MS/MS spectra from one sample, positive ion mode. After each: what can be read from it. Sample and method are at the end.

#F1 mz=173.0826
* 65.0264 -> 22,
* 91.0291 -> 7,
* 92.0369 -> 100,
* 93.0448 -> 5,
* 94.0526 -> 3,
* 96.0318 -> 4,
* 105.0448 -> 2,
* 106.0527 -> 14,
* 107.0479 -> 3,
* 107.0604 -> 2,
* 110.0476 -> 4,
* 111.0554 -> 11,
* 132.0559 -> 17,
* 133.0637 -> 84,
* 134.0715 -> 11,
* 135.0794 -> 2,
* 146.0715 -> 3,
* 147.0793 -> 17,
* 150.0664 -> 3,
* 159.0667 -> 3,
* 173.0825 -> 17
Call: Ion formula C9H9N4+; adduct and structure open. Possibly formed in the source. Confidence 0.91. Retention 8.0 min.
Peak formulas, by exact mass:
173.0825 C9H9N4+ (precursor)
147.0793 C8H9N3+•
134.0715 C7H8N3+ (loss of C2HN)
133.0637 C7H7N3+•
132.0559 C7H6N3+ (loss of C2H3N)
106.0527 C6H6N2+•
93.0448 C5H5N2+ (loss of C4H4N2)
92.0369 C5H4N2+•
91.0291 C5H3N2+ (loss of C4H6N2)
65.0264 C4H3N+•

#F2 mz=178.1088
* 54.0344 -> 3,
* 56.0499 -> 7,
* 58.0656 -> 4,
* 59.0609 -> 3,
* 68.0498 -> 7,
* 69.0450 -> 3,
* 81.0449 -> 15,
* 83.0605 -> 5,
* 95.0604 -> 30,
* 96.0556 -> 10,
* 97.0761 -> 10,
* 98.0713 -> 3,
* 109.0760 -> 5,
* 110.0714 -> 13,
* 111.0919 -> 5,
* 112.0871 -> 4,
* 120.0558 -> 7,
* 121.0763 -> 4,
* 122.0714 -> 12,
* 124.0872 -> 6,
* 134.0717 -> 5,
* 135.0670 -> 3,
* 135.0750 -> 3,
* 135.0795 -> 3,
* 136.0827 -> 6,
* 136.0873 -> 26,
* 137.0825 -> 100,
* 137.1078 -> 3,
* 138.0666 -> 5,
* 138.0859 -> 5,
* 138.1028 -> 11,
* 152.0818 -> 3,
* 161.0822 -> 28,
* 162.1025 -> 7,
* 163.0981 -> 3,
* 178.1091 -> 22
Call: Ion formula C8H12N5+; adduct and structure open. Confidence 1.00. Retention 8.2 min.
Peak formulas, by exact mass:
178.1091 C8H12N5+ (precursor)
161.0822 C8H9N4+ (loss of NH3)
138.1028 C7H12N3+ (loss of CN2)
137.0825 C6H9N4+ (loss of C2H3N)
136.0873 C7H10N3+ (loss of CH2N2)
134.0717 C7H8N3+ (loss of CH4N2)
124.0872 C6H10N3+ (loss of C2H2N2)
122.0714 C6H8N3+ (loss of C2H4N2)
120.0558 C6H6N3+ (loss of C2H6N2)
112.0871 C5H10N3+ (loss of C3H2N2)
111.0919 C6H11N2+ (loss of C2HN3)
110.0714 C5H8N3+ (loss of C3H4N2)
109.0760 C6H9N2+ (loss of C2H3N3)
97.0761 C5H9N2+ (loss of C3H3N3)
96.0556 C4H6N3+ (loss of C4H6N2)
95.0604 C5H7N2+ (loss of C3H5N3)
83.0605 C4H7N2+ (loss of C4H5N3)
81.0449 C4H5N2+ (loss of C4H7N3)
68.0498 C4H6N+
56.0499 C3H6N+

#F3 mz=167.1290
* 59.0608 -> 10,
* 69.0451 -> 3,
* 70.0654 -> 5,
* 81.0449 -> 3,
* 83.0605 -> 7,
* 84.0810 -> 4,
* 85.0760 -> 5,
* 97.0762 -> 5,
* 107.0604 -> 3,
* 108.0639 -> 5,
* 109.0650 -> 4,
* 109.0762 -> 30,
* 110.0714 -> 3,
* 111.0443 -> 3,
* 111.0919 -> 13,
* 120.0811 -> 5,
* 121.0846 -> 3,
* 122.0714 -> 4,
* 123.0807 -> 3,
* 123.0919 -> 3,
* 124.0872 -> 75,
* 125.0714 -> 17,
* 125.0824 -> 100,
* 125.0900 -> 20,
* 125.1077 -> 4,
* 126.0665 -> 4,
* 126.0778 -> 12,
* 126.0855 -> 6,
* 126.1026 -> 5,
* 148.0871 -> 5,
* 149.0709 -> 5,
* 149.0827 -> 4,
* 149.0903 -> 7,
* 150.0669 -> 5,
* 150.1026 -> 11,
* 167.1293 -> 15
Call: Ion formula C8H15N4+; adduct and structure open. Confidence 1.00. Retention 8.2 min.
Peak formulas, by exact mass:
167.1293 C8H15N4+ (precursor)
150.1026 C8H12N3+ (loss of NH3)
126.1026 C6H12N3+ (loss of C2H3N)
125.0824 C5H9N4+ (loss of C3H6)
124.0872 C6H10N3+ (loss of C2H5N)
111.0919 C6H11N2+ (loss of C2H4N2)
109.0762 C6H9N2+ (loss of C2H6N2)
97.0762 C5H9N2+ (loss of C3H6N2)
85.0760 C4H9N2+ (loss of C4H6N2)
84.0810 C5H10N+ (loss of C3H5N3)
83.0605 C4H7N2+ (loss of C4H8N2)
70.0654 C4H8N+ (loss of C4H7N3)
59.0608 C2H7N2+

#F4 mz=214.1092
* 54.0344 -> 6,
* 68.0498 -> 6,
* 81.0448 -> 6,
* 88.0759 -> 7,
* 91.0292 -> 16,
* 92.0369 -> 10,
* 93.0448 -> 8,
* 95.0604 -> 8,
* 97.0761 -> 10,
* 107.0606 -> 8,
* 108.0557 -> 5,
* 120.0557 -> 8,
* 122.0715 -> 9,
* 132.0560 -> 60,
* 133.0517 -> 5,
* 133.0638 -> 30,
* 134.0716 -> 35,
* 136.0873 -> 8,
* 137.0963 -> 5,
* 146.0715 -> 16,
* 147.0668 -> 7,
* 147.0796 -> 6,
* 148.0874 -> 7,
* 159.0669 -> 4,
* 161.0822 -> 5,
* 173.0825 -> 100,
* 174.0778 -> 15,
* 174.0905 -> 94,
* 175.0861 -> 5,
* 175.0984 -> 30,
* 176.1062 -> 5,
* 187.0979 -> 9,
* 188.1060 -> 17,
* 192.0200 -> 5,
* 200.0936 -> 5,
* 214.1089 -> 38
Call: Ion formula C11H12N5+; adduct and structure open. Confidence 0.96. Retention 8.1 min.
Peak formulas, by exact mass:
214.1089 C11H12N5+ (precursor)
200.0936 C10H10N5+ (loss of CH2)
188.1060 C10H12N4+•
187.0979 C10H11N4+ (loss of HCN)
175.0984 C9H11N4+ (loss of C2HN)
174.0905 C9H10N4+•
174.0778 C8H8N5+ (loss of C3H4)
173.0825 C9H9N4+ (loss of C2H3N)
161.0822 C8H9N4+ (loss of C3H3N)
159.0669 C8H7N4+ (loss of C3H5N)
148.0874 C8H10N3+ (loss of C3H2N2)
147.0668 C7H7N4+ (loss of C4H5N)
146.0715 C8H8N3+ (loss of C3H4N2)
136.0873 C7H10N3+ (loss of C4H2N2)
134.0716 C7H8N3+ (loss of C4H4N2)
133.0638 C7H7N3+•
133.0517 C6H5N4+ (loss of C5H7N)
132.0560 C7H6N3+ (loss of C4H6N2)
122.0715 C6H8N3+ (loss of C5H4N2)
120.0557 C6H6N3+ (loss of C5H6N2)
108.0557 C5H6N3+
107.0606 C6H7N2+
97.0761 C5H9N2+
95.0604 C5H7N2+
93.0448 C5H5N2+
91.0292 C5H3N2+
81.0448 C4H5N2+
68.0498 C4H6N+
54.0344 C3H4N+

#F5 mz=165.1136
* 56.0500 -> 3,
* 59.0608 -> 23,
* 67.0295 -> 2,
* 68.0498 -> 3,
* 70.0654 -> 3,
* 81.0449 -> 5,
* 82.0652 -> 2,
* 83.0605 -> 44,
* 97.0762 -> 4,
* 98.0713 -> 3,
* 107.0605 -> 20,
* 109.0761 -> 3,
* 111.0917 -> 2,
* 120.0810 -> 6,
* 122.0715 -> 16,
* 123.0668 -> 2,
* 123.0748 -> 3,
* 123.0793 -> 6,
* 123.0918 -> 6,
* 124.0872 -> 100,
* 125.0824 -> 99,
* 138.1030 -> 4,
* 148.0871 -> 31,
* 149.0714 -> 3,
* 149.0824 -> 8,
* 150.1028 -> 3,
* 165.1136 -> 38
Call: Ion formula C8H13N4+; adduct and structure open. Confidence 1.00. Retention 8.2 min.
Peak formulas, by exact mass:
165.1136 C8H13N4+ (precursor)
149.0824 C7H9N4+ (loss of CH4)
148.0871 C8H10N3+ (loss of NH3)
125.0824 C5H9N4+ (loss of C3H4)
124.0872 C6H10N3+ (loss of C2H3N)
123.0918 C7H11N2+ (loss of CH2N2)
122.0715 C6H8N3+ (loss of C2H5N)
107.0605 C6H7N2+ (loss of C2H6N2)
97.0762 C5H9N2+ (loss of C3H4N2)
83.0605 C4H7N2+ (loss of C4H6N2)
81.0449 C4H5N2+ (loss of C4H8N2)
59.0608 C2H7N2+

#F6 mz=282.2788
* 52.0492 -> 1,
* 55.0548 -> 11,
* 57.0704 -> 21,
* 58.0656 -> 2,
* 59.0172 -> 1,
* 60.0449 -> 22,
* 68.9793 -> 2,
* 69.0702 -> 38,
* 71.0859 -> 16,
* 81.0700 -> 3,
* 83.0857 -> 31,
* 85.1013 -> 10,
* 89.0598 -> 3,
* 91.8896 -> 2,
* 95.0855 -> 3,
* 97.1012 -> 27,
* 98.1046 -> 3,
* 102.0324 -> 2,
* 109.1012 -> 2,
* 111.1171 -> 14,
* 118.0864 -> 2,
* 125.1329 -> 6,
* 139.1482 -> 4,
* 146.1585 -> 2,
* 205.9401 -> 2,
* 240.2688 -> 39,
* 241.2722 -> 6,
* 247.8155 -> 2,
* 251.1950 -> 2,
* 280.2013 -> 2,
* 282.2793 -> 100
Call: Ion formula C18H36NO+; adduct and structure open. Confidence 1.00. Retention 8.2 min.
Peak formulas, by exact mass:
282.2793 C18H36NO+ (precursor)
240.2688 C16H34N+ (loss of C2H2O)
139.1482 C10H19+
125.1329 C9H17+
111.1171 C8H15+
109.1012 C8H13+
97.1012 C7H13+
95.0855 C7H11+
85.1013 C6H13+
83.0857 C6H11+
81.0700 C6H9+
71.0859 C5H11+
69.0702 C5H9+
60.0449 C2H6NO+
58.0656 C3H8N+
57.0704 C4H9+
55.0548 C4H7+
Candidates, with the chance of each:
44% N-[(E)-hexadec-2-enyl]acetamide, CCCCCCCCCCCCCC=CCNC(C)=O as [M+H]+
8% N-[(2S,3R)-3-hydroxyhexadecan-2-yl]acetamide, CCCCCCCCCCCCCC(O)C(C)NC(C)=O as [M+H-H2O]+
48% something else

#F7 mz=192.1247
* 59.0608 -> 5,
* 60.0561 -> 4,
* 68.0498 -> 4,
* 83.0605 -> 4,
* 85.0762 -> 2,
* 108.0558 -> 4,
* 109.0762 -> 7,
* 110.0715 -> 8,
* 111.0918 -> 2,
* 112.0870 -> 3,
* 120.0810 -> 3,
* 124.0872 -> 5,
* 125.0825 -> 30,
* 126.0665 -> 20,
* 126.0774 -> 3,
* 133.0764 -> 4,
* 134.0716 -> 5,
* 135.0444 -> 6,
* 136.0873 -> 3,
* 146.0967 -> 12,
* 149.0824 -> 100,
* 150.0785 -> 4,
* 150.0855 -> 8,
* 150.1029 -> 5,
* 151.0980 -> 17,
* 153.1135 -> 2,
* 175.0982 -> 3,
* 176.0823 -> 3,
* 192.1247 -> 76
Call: Ion formula C9H14N5+; adduct and structure open. Confidence 0.98. Retention 8.3 min.
Peak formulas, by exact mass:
192.1247 C9H14N5+ (precursor)
151.0980 C7H11N4+ (loss of C2H3N)
150.1029 C8H12N3+ (loss of CH2N2)
150.0785 C6H8N5+ (loss of C3H6)
149.0824 C7H9N4+ (loss of C2H5N)
134.0716 C7H8N3+ (loss of C2H6N2)
133.0764 C8H9N2+ (loss of CH5N3)
125.0825 C5H9N4+ (loss of C4H5N)
124.0872 C6H10N3+ (loss of C3H4N2)
110.0715 C5H8N3+ (loss of C4H6N2)
109.0762 C6H9N2+ (loss of C3H5N3)
108.0558 C5H6N3+ (loss of C4H8N2)
59.0608 C2H7N2+

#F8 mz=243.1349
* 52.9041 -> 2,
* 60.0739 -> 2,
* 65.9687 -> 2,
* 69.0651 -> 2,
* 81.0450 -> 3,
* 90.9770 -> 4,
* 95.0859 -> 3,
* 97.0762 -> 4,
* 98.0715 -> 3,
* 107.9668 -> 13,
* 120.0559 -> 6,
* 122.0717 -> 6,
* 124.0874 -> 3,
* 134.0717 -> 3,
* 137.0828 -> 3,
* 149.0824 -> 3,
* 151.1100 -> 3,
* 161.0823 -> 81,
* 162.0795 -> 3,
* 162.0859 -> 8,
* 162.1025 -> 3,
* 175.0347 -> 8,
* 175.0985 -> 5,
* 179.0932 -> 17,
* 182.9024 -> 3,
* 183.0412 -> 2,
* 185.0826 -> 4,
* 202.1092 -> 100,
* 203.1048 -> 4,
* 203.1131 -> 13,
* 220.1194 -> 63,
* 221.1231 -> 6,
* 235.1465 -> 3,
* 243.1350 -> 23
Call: Ion formula C12H15N6+; adduct and structure open. Another ion of the same compound would help confirm this. Confidence 0.97. Retention 8.1 min.
Peak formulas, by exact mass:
243.1350 C12H15N6+ (precursor)
203.1048 C9H11N6+ (loss of C3H4)
202.1092 C10H12N5+ (loss of C2H3N)
175.0985 C9H11N4+ (loss of C3H4N2)
161.0823 C8H9N4+ (loss of C4H6N2)
122.0717 C6H8N3+
120.0559 C6H6N3+
97.0762 C5H9N2+

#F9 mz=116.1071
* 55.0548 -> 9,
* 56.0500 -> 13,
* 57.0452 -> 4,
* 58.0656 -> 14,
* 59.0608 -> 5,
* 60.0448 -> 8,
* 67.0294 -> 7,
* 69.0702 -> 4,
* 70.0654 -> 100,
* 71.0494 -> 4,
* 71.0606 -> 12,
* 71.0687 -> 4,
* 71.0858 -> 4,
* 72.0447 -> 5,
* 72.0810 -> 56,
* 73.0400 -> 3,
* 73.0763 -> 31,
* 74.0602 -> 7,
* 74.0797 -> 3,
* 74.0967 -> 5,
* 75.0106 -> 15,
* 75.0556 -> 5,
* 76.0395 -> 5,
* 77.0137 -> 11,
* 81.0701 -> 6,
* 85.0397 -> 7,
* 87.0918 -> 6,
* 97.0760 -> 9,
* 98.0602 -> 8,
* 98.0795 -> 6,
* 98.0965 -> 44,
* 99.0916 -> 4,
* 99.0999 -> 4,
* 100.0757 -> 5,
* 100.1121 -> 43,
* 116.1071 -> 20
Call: Ion formula C6H14NO+; adduct and structure open. Confidence 1.00. Retention 8.0 min.
Peak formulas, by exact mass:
116.1071 C6H14NO+ (precursor)
100.0757 C5H10NO+ (loss of CH4)
98.0965 C6H12N+ (loss of H2O)
81.0701 C6H9+ (loss of H2O + NH3)
74.0967 C4H12N+ (loss of C2H2O)
74.0602 C3H8NO+ (loss of C3H6)
72.0810 C4H10N+ (loss of C2H4O)
72.0447 C3H6NO+ (loss of C3H8)
70.0654 C4H8N+ (loss of C2H6O)
60.0448 C2H6NO+ (loss of C4H8)
58.0656 C3H8N+ (loss of C3H6O)
56.0500 C3H6N+ (loss of C3H8O)
55.0548 C4H7+ (loss of C2H7NO)

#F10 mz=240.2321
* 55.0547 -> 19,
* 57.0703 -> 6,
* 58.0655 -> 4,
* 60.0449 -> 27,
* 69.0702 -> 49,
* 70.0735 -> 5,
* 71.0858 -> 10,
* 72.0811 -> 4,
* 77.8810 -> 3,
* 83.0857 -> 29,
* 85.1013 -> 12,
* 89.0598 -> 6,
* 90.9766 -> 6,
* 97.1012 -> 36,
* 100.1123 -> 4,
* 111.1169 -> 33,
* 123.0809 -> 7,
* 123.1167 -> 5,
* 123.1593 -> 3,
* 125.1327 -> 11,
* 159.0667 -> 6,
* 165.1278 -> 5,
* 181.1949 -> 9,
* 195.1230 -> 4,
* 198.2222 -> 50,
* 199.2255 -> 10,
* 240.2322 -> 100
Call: Ion formula C15H30NO+; adduct and structure open. Confidence 1.00. Retention 8.2 min.
Peak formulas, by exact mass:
240.2322 C15H30NO+ (precursor)
198.2222 C13H28N+ (loss of C2H2O)
181.1949 C13H25+ (loss of C2H5NO)
125.1327 C9H17+
123.1167 C9H15+
123.0809 C8H11O+
111.1169 C8H15+
100.1123 C6H14N+
97.1012 C7H13+
85.1013 C6H13+
83.0857 C6H11+
72.0811 C4H10N+
71.0858 C5H11+
69.0702 C5H9+
60.0449 C2H6NO+
58.0655 C3H8N+
57.0703 C4H9+
55.0547 C4H7+

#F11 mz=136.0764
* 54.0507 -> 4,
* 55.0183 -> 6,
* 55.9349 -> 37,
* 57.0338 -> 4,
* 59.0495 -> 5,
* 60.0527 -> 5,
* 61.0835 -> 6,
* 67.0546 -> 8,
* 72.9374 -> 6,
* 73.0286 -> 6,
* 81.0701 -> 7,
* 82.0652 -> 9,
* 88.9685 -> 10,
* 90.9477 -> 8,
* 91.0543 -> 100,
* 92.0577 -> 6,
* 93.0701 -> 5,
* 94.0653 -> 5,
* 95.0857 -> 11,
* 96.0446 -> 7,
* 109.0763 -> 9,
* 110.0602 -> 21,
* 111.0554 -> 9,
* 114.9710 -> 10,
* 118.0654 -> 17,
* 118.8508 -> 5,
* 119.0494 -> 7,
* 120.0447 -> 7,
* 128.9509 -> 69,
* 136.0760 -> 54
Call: Ion formula C8H10NO+; adduct and structure open. Confidence 0.91. Retention 9.4 min.
Peak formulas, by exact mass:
136.0760 C8H10NO+ (precursor)
120.0447 C7H6NO+ (loss of CH4)
119.0494 C8H7O+ (loss of NH3)
118.0654 C8H8N+ (loss of H2O)
110.0602 C6H8NO+ (loss of C2H2)
96.0446 C5H6NO+ (loss of C3H4)
94.0653 C6H8N+ (loss of C2H2O)
93.0701 C7H9+ (loss of HNCO)
91.0543 C7H7+ (loss of CH3NO)
82.0652 C5H8N+ (loss of C3H2O)
81.0701 C6H9+ (loss of C2HNO)
67.0546 C5H7+ (loss of C3H3NO)
59.0495 C3H7O+ (loss of C5H3N)
57.0338 C3H5O+ (loss of C5H5N)
55.0183 C3H3O+ (loss of C5H7N)

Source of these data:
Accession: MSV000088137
